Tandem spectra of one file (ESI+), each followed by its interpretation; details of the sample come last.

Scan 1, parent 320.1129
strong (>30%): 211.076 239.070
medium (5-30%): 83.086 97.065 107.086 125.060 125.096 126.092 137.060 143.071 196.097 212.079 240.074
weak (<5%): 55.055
The ion is C16H18NO6+. (p = 0.96). Retention time: 3.2 min.
Fragment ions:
  55.055 = C4H7+
  83.086 = C6H11+
  97.065 = C6H9O+
  107.086 = C8H11+
  125.060 = C7H9O2+
  125.096 = C8H13O+
  137.060 = C8H9O2+
  143.071 = C7H11O3+
  196.097 = C10H14NO3+
  211.076 = C14H11O2+
  239.070 = C15H11O3+

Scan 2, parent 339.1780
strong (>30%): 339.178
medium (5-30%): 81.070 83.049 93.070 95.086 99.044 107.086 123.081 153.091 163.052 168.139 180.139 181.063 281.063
Likely formula C16H28O6 ([M+Na]+, ion C16H28NaO6+). Another ion of the same compound would help confirm this. (p = 0.92). Retention time: 4.2 min.
Fragment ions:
  81.070 = C6H9+
  83.049 = C5H7O+
  93.070 = C7H9+
  95.086 = C7H11+
  99.044 = C5H7O2+
  107.086 = C8H11+
  123.081 = C8H11O+
  153.091 = C9H13O2+
  339.178 = C16H28NaO6+ precursor

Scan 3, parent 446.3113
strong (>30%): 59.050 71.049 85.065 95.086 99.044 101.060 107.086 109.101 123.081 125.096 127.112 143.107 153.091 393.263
The ion is C23H44NO7+. (p = 0.92). Retention time: 3.8 min.
Fragment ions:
  59.050 = C3H7O+
  71.049 = C4H7O+
  85.065 = C5H9O+
  95.086 = C7H11+
  99.044 = C5H7O2+
  101.060 = C5H9O2+
  107.086 = C8H11+
  109.101 = C8H13+
  123.081 = C8H11O+
  125.096 = C8H13O+
  127.112 = C8H15O+
  143.107 = C8H15O2+
  153.091 = C9H13O2+
  393.263 = C23H37O5+

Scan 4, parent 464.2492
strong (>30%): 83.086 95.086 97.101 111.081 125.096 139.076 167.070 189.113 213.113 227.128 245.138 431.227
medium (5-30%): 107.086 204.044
The ion is C21H38NO10+. (p = 0.99). Retention time: 3.6 min.
Fragment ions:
  83.086 = C6H11+
  95.086 = C7H11+
  97.101 = C7H13+
  107.086 = C8H11+
  111.081 = C7H11O+
  125.096 = C8H13O+
  139.076 = C8H11O2+
  167.070 = C9H11O3+
  189.113 = C9H17O4+
  213.113 = C11H17O4+
  227.128 = C12H19O4+
  245.138 = C12H21O5+

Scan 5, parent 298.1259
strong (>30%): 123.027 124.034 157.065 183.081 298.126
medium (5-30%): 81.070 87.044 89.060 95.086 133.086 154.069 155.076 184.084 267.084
[M+H]+ of C18H19NOS: Duloxetine, CNCCC(Oc1cccc2ccccc12)c1cccs1. (p = 0.90). Retention time: 3.8 min.
Chance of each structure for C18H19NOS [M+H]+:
  90% Duloxetine, CNCCC(Oc1cccc2ccccc12)c1cccs1
  10% something else
Fragment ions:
  81.070 = C6H9+
  95.086 = C7H11+
  123.027 = C7H7S+
  124.034 = C7H8S+•
  154.069 = C8H12NS+ (*C(CCNC)c1cccs1)
  157.065 = C11H9O+
  183.081 = C13H11O+
  267.084 = C17H15OS+
  298.126 = C18H20NOS+ precursor

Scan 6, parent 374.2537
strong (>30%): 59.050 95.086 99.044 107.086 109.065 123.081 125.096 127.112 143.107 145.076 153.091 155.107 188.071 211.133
The ion is C19H36NO6+. (p = 0.93). Retention time: 3.3 min.
Fragment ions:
  59.050 = C3H7O+
  95.086 = C7H11+
  99.044 = C5H7O2+
  107.086 = C8H11+
  109.065 = C7H9O+
  123.081 = C8H11O+
  125.096 = C8H13O+
  127.112 = C8H15O+
  143.107 = C8H15O2+
  153.091 = C9H13O2+
  155.107 = C9H15O2+
  188.071 = C11H10NO2+
  211.133 = C12H19O3+

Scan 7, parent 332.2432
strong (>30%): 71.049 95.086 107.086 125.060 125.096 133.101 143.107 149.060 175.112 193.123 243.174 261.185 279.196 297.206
Likely formula C17H30O5 ([M+NH4]+, ion C17H34NO5+). (p = 0.97). Retention time: 3.1 min.
Fragment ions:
  71.049 = C4H7O+
  95.086 = C7H11+
  107.086 = C8H11+
  125.060 = C7H9O2+
  125.096 = C8H13O+
  133.101 = C10H13+
  143.107 = C8H15O2+
  149.060 = C9H9O2+
  175.112 = C12H15O+
  243.174 = C17H23O+
  261.185 = C17H25O2+
  279.196 = C17H27O3+
  297.206 = C17H29O4+

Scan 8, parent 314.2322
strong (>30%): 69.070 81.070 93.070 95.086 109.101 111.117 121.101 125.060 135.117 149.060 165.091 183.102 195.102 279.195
Ion formula probably C17H32NO4+. (p = 0.71). Retention time: 4.6 min.
Fragment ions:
  69.070 = C5H9+
  81.070 = C6H9+
  93.070 = C7H9+
  95.086 = C7H11+
  109.101 = C8H13+
  111.117 = C8H15+
  121.101 = C9H13+
  125.060 = C7H9O2+
  135.117 = C10H15+
  149.060 = C9H9O2+
  165.091 = C10H13O2+
  183.102 = C10H15O3+
  279.195 = C17H27O3+

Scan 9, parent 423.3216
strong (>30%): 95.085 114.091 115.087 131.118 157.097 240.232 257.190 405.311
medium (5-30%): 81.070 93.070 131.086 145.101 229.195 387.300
Likely formula C24H42N2O4 ([M+H]+, ion C24H43N2O4+). (p = 0.84). Retention time: 4.2 min.
Fragment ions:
  81.070 = C6H9+
  93.070 = C7H9+
  95.085 = C7H11+
  114.091 = C6H12NO+
  115.087 = C5H11N2O+
  131.086 = C10H11+
  131.118 = C6H15N2O+
  145.101 = C11H13+
  157.097 = C7H13N2O2+
  229.195 = C17H25+
  240.232 = C15H30NO+
  387.300 = C24H39N2O2+
  405.311 = C24H41N2O3+

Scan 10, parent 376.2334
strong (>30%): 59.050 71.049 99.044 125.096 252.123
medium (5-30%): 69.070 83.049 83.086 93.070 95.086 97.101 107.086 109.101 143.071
Likely formula C18H30O7 ([M+NH4]+, ion C18H34NO7+). (p = 0.95). Retention time: 3.5 min.
Fragment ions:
  59.050 = C3H7O+
  69.070 = C5H9+
  71.049 = C4H7O+
  83.049 = C5H7O+
  83.086 = C6H11+
  93.070 = C7H9+
  95.086 = C7H11+
  97.101 = C7H13+
  99.044 = C5H7O2+
  107.086 = C8H11+
  109.101 = C8H13+
  125.096 = C8H13O+
  143.071 = C7H11O3+

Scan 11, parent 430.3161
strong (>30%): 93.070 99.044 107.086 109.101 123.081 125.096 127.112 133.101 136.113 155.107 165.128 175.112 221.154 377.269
The ion is C23H44NO6+. (p = 0.96). Retention time: 4.1 min.
Fragment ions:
  93.070 = C7H9+
  99.044 = C5H7O2+
  107.086 = C8H11+
  109.101 = C8H13+
  123.081 = C8H11O+
  125.096 = C8H13O+
  127.112 = C8H15O+
  133.101 = C10H13+
  155.107 = C9H15O2+
  165.128 = C11H17O+
  175.112 = C12H15O+
  221.154 = C14H21O2+
  377.269 = C23H37O4+

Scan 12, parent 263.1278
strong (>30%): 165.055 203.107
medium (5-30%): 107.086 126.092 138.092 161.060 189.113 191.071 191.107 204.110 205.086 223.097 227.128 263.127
The ion is C15H19O4+. (p = 1.00). Retention time: 3.3 min.
Fragment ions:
  107.086 = C8H11+
  161.060 = C10H9O2+
  165.055 = C9H9O3+
  191.071 = C11H11O3+
  191.107 = C12H15O2+
  203.107 = C13H15O2+
  205.086 = C12H13O3+
  223.097 = C12H15O4+
  263.127 = C15H19O4+ precursor

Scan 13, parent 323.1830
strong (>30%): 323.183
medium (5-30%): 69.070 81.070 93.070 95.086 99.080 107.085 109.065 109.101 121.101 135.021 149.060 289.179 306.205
Likely formula C16H28O5 ([M+Na]+, ion C16H28NaO5+). Another ion of the same compound would help confirm this. (p = 0.91). Retention time: 4.0 min.
Fragment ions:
  69.070 = C5H9+
  81.070 = C6H9+
  93.070 = C7H9+
  95.086 = C7H11+
  99.080 = C6H11O+
  107.085 = C8H11+
  109.065 = C7H9O+
  109.101 = C8H13+
  121.101 = C9H13+
  149.060 = C9H9O2+
  323.183 = C16H28NaO5+ precursor

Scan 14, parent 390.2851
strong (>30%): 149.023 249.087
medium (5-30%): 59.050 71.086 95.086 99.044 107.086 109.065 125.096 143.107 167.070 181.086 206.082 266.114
The ion is C20H40NO6+. (p = 0.93). Retention time: 3.2 min.
Fragment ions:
  59.050 = C3H7O+
  71.086 = C5H11+
  95.086 = C7H11+
  99.044 = C5H7O2+
  107.086 = C8H11+
  109.065 = C7H9O+
  125.096 = C8H13O+
  143.107 = C8H15O2+
  149.023 = C8H5O3+
  167.070 = C9H11O3+
  181.086 = C10H13O3+

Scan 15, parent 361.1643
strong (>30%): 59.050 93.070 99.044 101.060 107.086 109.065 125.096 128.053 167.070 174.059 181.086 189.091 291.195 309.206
The ion is C20H25O6+. (p = 0.99). Retention time: 3.2 min.
Fragment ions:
  59.050 = C3H7O+
  93.070 = C7H9+
  99.044 = C5H7O2+
  101.060 = C5H9O2+
  107.086 = C8H11+
  109.065 = C7H9O+
  125.096 = C8H13O+
  167.070 = C9H11O3+
  181.086 = C10H13O3+
  189.091 = C12H13O2+

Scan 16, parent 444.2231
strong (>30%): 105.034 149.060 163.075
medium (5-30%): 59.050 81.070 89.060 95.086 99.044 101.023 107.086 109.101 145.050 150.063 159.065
Likely formula C21H30O9 ([M+NH4]+, ion C21H34NO9+). Likely class: Benzene and substituted derivatives. (p = 0.93). Retention time: 4.2 min.
Fragment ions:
  59.050 = C3H7O+
  81.070 = C6H9+
  89.060 = C4H9O2+
  95.086 = C7H11+
  99.044 = C5H7O2+
  101.023 = C4H5O3+
  105.034 = C7H5O+
  107.086 = C8H11+
  109.101 = C8H13+
  145.050 = C6H9O4+
  149.060 = C9H9O2+
  159.065 = C7H11O4+
  163.075 = C10H11O2+

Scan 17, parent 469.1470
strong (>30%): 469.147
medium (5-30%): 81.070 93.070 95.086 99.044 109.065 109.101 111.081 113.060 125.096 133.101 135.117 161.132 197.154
Likely formula C23H26O9 ([M+Na]+, ion C23H26NaO9+). Likely class: Benzene and substituted derivatives. Another ion of the same compound would help confirm this. (p = 0.93). Retention time: 4.3 min.
Fragment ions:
  81.070 = C6H9+
  93.070 = C7H9+
  95.086 = C7H11+
  99.044 = C5H7O2+
  109.065 = C7H9O+
  109.101 = C8H13+
  111.081 = C7H11O+
  113.060 = C6H9O2+
  125.096 = C8H13O+
  133.101 = C10H13+
  135.117 = C10H15+
  161.132 = C12H17+
  197.154 = C12H21O2+
  469.147 = C23H26NaO9+ precursor

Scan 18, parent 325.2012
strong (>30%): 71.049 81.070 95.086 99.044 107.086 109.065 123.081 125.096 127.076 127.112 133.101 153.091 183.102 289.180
Not annotated. Retention time: 3.5 min.

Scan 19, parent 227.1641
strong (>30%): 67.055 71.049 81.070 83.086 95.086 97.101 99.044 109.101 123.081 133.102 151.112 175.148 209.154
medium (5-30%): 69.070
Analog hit: Walleminone | C=C1CC(O)C(O)C(C)C(=O)CC2C1CC2(C)C | [M+H]+ | delta -26.0157 | -C2H2. (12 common, 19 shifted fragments) That gives C13H22O3 ([M+H]+). The formula is firmer than the structure. Retention time: 4.0 min.
Fragment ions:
  67.055 = C5H7+
  69.070 = C5H9+
  71.049 = C4H7O+
  81.070 = C6H9+
  83.086 = C6H11+
  95.086 = C7H11+
  97.101 = C7H13+
  99.044 = C5H7O2+
  109.101 = C8H13+
  123.081 = C8H11O+
  133.102 = C10H13+
  151.112 = C10H15O+
  209.154 = C13H21O2+

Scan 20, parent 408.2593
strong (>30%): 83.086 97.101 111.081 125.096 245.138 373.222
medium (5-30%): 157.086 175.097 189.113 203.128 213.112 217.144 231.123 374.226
Likely formula C19H34O8 ([M+NH4]+, ion C19H38NO8+). (p = 0.99). Retention time: 3.7 min.
Fragment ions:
  83.086 = C6H11+
  97.101 = C7H13+
  111.081 = C7H11O+
  125.096 = C8H13O+
  157.086 = C8H13O3+
  175.097 = C8H15O4+
  189.113 = C9H17O4+
  203.128 = C10H19O4+
  213.112 = C11H17O4+
  217.144 = C11H21O4+
  231.123 = C11H19O5+
  245.138 = C12H21O5+
  373.222 = C19H33O7+

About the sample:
Organism or sample type: Homo sapiens
Mass spectrometer: Q Exactive
Study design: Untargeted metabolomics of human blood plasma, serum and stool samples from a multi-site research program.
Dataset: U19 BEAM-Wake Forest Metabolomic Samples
Tags: Serum, Plasma, Fecal
